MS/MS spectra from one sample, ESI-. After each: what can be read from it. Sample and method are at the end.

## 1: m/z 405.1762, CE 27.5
> 59.014:34% "C2H3O2-"
> 71.014:16% "C3H3O2-"
> 73.029:5% "C3H5O2-"
> 85.030:4% "C4H5O2-"
> 89.024:15% "C3H5O3-"
> 101.024:7% "C4H5O3-"
> 113.024:5% "C5H5O3-"
> 119.035:5% "C4H7O4-"
> 163.113:4% "C11H15O-"
> 181.123:27% "C11H17O2-"
> 225.113:100% "C12H17O4-"
> 226.116:7%
> 405.176:41% "precursor"
Identity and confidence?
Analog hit: 12:4+3O fatty acyl hexoside | O=C(O)CC1CCC(=O)C1CC=CCCOC1OC(CO)C(O)C(O)C1O | [M-H]- | delta +18.0106 | +H2O. That gives C18H29O10-. The formula is firmer than the structure. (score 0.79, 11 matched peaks).

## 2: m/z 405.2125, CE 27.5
> 59.014:100% "C2H3O2-"
> 71.014:21% "C3H3O2-"
> 73.029:5% "C3H5O2-"
> 79.957:4%
> 83.014:3%
> 85.029:10% "C4H5O2-"
> 89.024:8% "C3H5O3-"
> 101.024:17% "C4H5O3-"
> 113.024:8% "C5H5O3-"
> 121.029:6% "C7H5O2-"
> 123.045:6% "C7H7O2-"
> 161.045:16% "C6H9O5-"
> 199.134:4% "C11H19O3-"
> 345.191:17% "C17H29O7- (C2H4O2 lost)"
> 405.212:26% "precursor"
Which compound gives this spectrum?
Ion formula C19H33O9-; adduct and structure open.

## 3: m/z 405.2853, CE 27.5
> 59.014:100% "C2H3O2-"
Best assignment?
Ion formula C21H41O7-; adduct and structure open.

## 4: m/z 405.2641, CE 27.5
> 57.034:2% "C3H5O-"
> 59.014:1% "C2H3O2-"
> 65.003:1% "C4HO-"
> 68.998:1%
> 81.034:18% "C5H5O-"
> 83.014:2% "C4H3O2-"
> 107.014:1%
> 122.037:2%
> 125.024:15% "C6H5O3-"
> 151.003:1%
> 251.237:1%
> 277.253:2% "C19H33O-"
> 279.232:2%
> 291.269:1% "C20H35O-"
> 301.253:2% "C21H33O-"
> 319.263:4%
> 321.242:1%
> 343.264:1% "C23H35O2- (CH2O3 lost)"
> 361.274:13% "C23H37O3- (CO2 lost)"
> 362.278:2%
> 387.255:1% "C24H35O4- (H2O lost)"
> 405.264:100% "precursor"
Best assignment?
Ion C24H37O5-, likely [M-H]- of C24H38O5; structure open.

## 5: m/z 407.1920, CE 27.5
> 59.014:100% "C2H3O2-"
> 61.988:7%
> 71.014:12% "C3H3O2-"
> 73.029:4% "C3H5O2-"
> 85.030:3% "C4H5O2-"
> 89.024:7% "C3H5O3-"
> 96.960:9%
> 101.024:8% "C4H5O3-"
> 113.024:6% "C5H5O3-"
> 115.004:6%
> 161.046:8% "C6H9O5-"
> 175.025:13% "C6H7O6-"
> 347.170:14% "C16H27O8- (C2H4O2 lost)"
> 407.191:4% "precursor"
What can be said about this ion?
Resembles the [M+CH3COO]- spectrum of 2-(hydroxymethyl)-6-[[(1R,4S)-2,2,4-trimethyl-3-oxabicyclo[2.2.2]octan-5-yl]oxy]oxane-3,4,5-triol (CC1(C)OC2(C)CCC1CC2OC1OC(CO)C(O)C(O)C1O, m/z 391.1974); the precursor differs by +O. That gives C16H28O8 ([M+CH3COO]-). Suggests an extra oxygen (hydroxylated or oxidized form). The formula is firmer than the structure. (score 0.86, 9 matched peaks).

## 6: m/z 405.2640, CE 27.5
> 57.034:3% "C3H5O-"
> 59.014:1% "C2H3O2-"
> 65.003:1% "C4HO-"
> 81.035:18% "C5H5O-"
> 83.014:2% "C4H3O2-"
> 83.050:1%
> 107.014:1%
> 122.037:1%
> 125.024:14% "C6H5O3-"
> 151.004:1%
> 251.239:1% "C17H31O-"
> 277.253:2%
> 279.231:2%
> 291.270:1% "C20H35O-"
> 295.264:1%
> 301.253:2% "C21H33O-"
> 319.264:3% "C21H35O2- (C3H2O3 lost)"
> 321.245:1%
> 343.265:1% "C23H35O2- (CH2O3 lost)"
> 361.275:13% "C23H37O3- (CO2 lost)"
> 362.278:1%
> 387.252:1%
> 405.264:100% "precursor"
What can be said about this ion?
Ion C24H37O5-, likely [M-H]- of C24H38O5; structure open.

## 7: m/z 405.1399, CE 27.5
> 58.006:5%
> 59.014:86% "C2H3O2-"
> 61.988:48%
> 63.962:9%
> 71.014:60% "C3H3O2-"
> 72.993:12% "C2HO3-"
> 73.030:5% "C3H5O2-"
> 74.991:8%
> 85.030:12% "C4H5O2-"
> 87.009:11% "C3H3O3-"
> 88.988:6% "C2HO4-"
> 89.024:74% "C3H5O3-"
> 95.014:4%
> 96.960:15%
> 101.024:35% "C4H5O3-"
> 113.024:26% "C5H5O3-"
> 117.973:6%
> 119.035:28% "C4H7O4-"
> 121.030:5% "C7H5O2-"
> 123.045:4%
> 135.984:23%
> 137.007:11%
> 143.035:4%
> 149.024:20% "C8H5O3-"
> 161.045:5% "C6H9O5-"
> 165.056:5% "C9H9O3-"
> 177.019:100% "C9H5O4-"
> 178.024:4%
> 179.056:11% "C6H11O6-"
> 192.043:49% "C10H8O4-•"
> 193.047:4%
> 195.029:6% "C9H7O5-"
> 207.066:14% "C11H11O4-"
> 210.053:8%
> 225.077:20% "C11H13O5-"
> 387.129:10% "C17H23O10- (H2O lost)"
Annotation?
Ion formula C17H25O11-; adduct and structure open.

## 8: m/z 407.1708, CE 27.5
> 117.035:25% "C8H5O-"
> 119.050:11% "C8H7O-"
> 145.029:100% "C9H5O2-"
> 146.033:5%
> 163.040:9% "C9H7O3-"
> 407.170:52% "precursor"
Best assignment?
Ion C21H27O8-, likely [M-H]- of C21H28O8; structure open.

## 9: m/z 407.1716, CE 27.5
> 59.014:8% "C2H3O2-"
> 79.957:14%
> 96.960:43%
> 117.035:22% "C8H5O-"
> 119.050:4%
> 145.029:100% "C9H5O2-"
> 146.033:5%
> 163.040:4%
> 209.082:4% "C11H13O4-"
> 229.144:3%
> 327.216:4%
> 407.172:93% "precursor"
What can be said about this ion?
Ion C21H27O8-, likely [M-H]- of C21H28O8; structure open.

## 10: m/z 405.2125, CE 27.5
> 59.014:100% "C2H3O2-"
> 61.988:4%
> 71.014:27% "C3H3O2-"
> 73.029:8% "C3H5O2-"
> 83.014:3%
> 85.029:11% "C4H5O2-"
> 89.024:11% "C3H5O3-"
> 96.960:5%
> 99.009:5% "C4H3O3-"
> 101.024:24% "C4H5O3-"
> 113.024:11% "C5H5O3-"
> 119.035:4%
> 123.045:4%
> 161.045:16% "C6H9O5-"
> 165.128:3%
> 199.134:7% "C11H19O3-"
> 345.191:50% "C17H29O7- (C2H4O2 lost)"
> 346.194:5%
> 405.211:49% "precursor"
What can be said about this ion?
Ion formula C19H33O9-; adduct and structure open.

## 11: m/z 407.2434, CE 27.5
> 57.034:9% "C3H5O-"
> 59.014:5% "C2H3O2-"
> 81.035:12% "C5H5O-"
> 83.014:4%
> 125.024:100% "C6H5O3-"
> 126.028:4%
> 237.222:10% "C16H29O-"
> 279.233:21% "C18H31O2-"
> 321.243:4%
> 407.243:70% "precursor"
Annotation?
Ion formula C23H35O6-; adduct and structure open.

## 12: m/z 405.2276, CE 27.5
> 57.034:8% "C3H5O-"
> 83.014:9% "C4H3O2-"
> 125.024:100% "C6H5O3-"
> 405.227:10% "precursor"
Identity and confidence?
Tentative composition C23H33O6-.

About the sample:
Species named by the depositors: Salix chienii
Instrument: Q Exactive
Title: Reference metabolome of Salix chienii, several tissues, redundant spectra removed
